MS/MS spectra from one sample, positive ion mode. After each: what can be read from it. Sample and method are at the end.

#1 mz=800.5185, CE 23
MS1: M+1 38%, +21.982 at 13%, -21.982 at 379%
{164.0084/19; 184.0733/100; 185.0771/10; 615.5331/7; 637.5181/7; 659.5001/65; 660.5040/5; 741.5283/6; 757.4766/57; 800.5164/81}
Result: Composition C44H76NNaO8P+; not identified further. Likely class: Glycerophospholipids. Retention 7.3 min.
Fragment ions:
800.5164 C44H76NNaO8P+ precursor
757.4766 C42H71NaO8P+ loss of C2H5N
659.5001 C42H68NaO4+
164.0084 C2H8NNaO4P+

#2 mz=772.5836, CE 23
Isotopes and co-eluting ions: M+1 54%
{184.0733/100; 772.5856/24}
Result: Ion C43H83NO8P+, likely [M+H]+ of C43H82NO8P; structure open. Retention 7.5 min.
Fragment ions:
772.5856 C43H83NO8P+ precursor
184.0733 C5H15NO4P+

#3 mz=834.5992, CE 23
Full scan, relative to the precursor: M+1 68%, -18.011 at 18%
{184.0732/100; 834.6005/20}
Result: Ion C48H85NO8P+, likely [M+H]+ of C48H84NO8P; structure open. Retention 7.6 min.
Fragment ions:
834.6005 C48H85NO8P+ precursor
184.0732 C5H15NO4P+

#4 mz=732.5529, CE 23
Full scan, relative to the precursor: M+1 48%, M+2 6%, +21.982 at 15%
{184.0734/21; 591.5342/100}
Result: Composition C40H79NO8P+; not identified further. Retention 7.7 min.
Fragment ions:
591.5342 C38H71O4+
184.0734 C5H15NO4P+

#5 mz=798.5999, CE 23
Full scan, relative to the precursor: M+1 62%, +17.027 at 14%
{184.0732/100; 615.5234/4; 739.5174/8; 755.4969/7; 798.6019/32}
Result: Ion formula probably C45H85NO8P+. Retention 7.8 min.
Fragment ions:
798.6019 C45H85NO8P+ precursor
184.0732 C5H15NO4P+

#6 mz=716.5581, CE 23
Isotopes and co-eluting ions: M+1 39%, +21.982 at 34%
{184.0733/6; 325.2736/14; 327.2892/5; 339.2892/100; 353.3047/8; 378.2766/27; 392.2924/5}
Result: Composition C40H79NO7P+; not identified further. Likely class: Glycerophospholipids. Retention 8.0 min.
Fragment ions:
392.2924 C20H43NO4P+
378.2766 C19H41NO4P+
353.3047 C22H41O3+
339.2892 C21H39O3+
327.2892 C20H39O3+
325.2736 C20H37O3+
184.0733 C5H15NO4P+

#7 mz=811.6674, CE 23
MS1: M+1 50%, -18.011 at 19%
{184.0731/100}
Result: Ion C47H92N2O6P+, likely [M+H]+ of C47H91N2O6P; structure open. Retention 8.0 min.
Fragment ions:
184.0731 C5H15NO4P+

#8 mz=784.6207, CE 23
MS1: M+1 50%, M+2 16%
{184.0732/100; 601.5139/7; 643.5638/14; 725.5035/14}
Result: Ion C45H87NO7P+, likely [M+H]+ of C45H86NO7P; structure open. Retention 8.1 min.
Fragment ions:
643.5638 C42H75O4+
184.0732 C5H15NO4P+

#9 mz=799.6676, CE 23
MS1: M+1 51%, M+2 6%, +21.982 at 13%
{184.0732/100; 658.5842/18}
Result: Fragments are those of a sphingomyelin. Mass fits SM 41:2;O2, C46H91N2O6P, as [M+H]+. Retention 8.2 min.
Fragment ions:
184.0732 C5H15NO4P+

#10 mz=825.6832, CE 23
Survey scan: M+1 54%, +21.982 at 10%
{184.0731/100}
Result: Lipid SM 43:3;O2 (C48H93N2O6P, [M+H]+); chains and positions are not fixed. Retention 8.3 min.
Fragment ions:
184.0731 C5H15NO4P+

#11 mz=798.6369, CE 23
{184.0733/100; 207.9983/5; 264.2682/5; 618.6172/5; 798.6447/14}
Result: Ion C46H89NO7P+, likely [M+H]+ of C46H88NO7P; structure open. Likely class: Glycerophospholipids. Retention 8.4 min.
Fragment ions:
798.6447 C46H89NO7P+ precursor
618.6172 C41H80NO2+
264.2682 C18H34N+
184.0733 C5H15NO4P+

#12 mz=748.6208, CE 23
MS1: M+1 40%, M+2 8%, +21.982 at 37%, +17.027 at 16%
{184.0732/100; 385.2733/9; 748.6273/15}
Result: Lipid: PC O-34:0 (C42H86NO7P, [M+H]+). Retention 8.6 min.
Fragment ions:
748.6273 C42H87NO7P+ precursor
385.2733 C25H37O3+
184.0732 C5H15NO4P+

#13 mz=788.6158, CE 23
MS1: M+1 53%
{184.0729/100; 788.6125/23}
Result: Ion C44H87NO8P+, likely [M+H]+ of C44H86NO8P; structure open. Likely class: Glycerophospholipids. Retention 8.6 min.
Fragment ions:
788.6125 C44H87NO8P+ precursor
184.0729 C5H15NO4P+

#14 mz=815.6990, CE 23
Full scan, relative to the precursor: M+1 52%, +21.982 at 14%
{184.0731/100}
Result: Ion C47H96N2O6P+, likely [M+H]+ of C47H95N2O6P; structure open. Likely class: Sphingolipids. Retention 8.9 min.
Fragment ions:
184.0731 C5H15NO4P+

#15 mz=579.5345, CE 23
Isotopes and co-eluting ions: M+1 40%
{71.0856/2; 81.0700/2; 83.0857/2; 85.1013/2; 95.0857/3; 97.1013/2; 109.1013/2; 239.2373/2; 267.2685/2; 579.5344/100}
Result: Ion formula probably C37H71O4+. Retention 8.9 min.
Fragment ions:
579.5344 C37H71O4+ precursor
267.2685 C18H35O+
239.2373 C16H31O+
109.1013 C8H13+
97.1013 C7H13+
95.0857 C7H11+
85.1013 C6H13+
83.0857 C6H11+
81.0700 C6H9+
71.0856 C5H11+

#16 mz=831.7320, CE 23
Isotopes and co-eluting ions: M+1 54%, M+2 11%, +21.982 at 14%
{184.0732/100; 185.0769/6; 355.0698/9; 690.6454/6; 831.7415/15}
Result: Lipid: SM 43:0;O2 (C48H99N2O6P, [M+H]+). Retention 9.3 min.
Fragment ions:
184.0732 C5H15NO4P+

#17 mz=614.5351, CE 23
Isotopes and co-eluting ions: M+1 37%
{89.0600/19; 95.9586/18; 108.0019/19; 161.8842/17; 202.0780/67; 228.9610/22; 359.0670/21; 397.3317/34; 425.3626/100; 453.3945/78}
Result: Ion formula probably C36H72NO6+. Retention 11.2 min.
Fragment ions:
453.3945 C28H53O4+
425.3626 C26H49O4+
397.3317 C24H45O4+

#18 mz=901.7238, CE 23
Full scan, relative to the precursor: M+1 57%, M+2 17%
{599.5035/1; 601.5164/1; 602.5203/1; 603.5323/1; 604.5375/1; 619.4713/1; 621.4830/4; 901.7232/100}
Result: Ion C57H98NaO6+, likely [M+Na]+ of C57H98O6; structure open. Likely class: Glycerolipids. Retention 11.6 min.
Fragment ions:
901.7232 C57H98NaO6+ precursor
621.4830 C39H66NaO4+
603.5323 C37H72NaO4+
601.5164 C37H70NaO4+
599.5035 C39H67O4+

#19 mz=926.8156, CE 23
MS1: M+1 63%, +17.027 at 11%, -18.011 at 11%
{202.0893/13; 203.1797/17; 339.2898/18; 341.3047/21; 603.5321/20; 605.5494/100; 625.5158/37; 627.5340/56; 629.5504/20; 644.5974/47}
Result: Composition C59H108NO6+; not identified further. Likely class: Glycerolipids. Retention 12.5 min.
Fragment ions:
644.5974 C42H78NO3+
629.5504 C41H73O4+
627.5340 C41H71O4+
605.5494 C39H73O4+
341.3047 C21H41O3+
339.2898 C21H39O3+
203.1797 C15H23+

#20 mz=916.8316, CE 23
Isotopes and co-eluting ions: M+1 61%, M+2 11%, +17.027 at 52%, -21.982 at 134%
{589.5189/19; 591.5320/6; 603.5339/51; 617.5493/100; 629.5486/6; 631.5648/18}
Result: Ion formula probably C58H110NO6+. Retention 12.6 min.
Fragment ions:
631.5648 C41H75O4+
629.5486 C41H73O4+
617.5493 C40H73O4+
603.5339 C39H71O4+
589.5189 C38H69O4+

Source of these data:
Species: Homo sapiens
MS platform: Thermo Orbitrap Exploris 240
Preparation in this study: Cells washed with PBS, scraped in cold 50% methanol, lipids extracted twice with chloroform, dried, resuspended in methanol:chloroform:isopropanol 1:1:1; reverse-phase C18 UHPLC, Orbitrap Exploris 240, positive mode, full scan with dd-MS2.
This injection: time: 48 hours post infection; material: cultured fibroblast cells; strain: HFF-hTERT fibroblasts; treatment: mock infection; infection status: Uninfected
Study: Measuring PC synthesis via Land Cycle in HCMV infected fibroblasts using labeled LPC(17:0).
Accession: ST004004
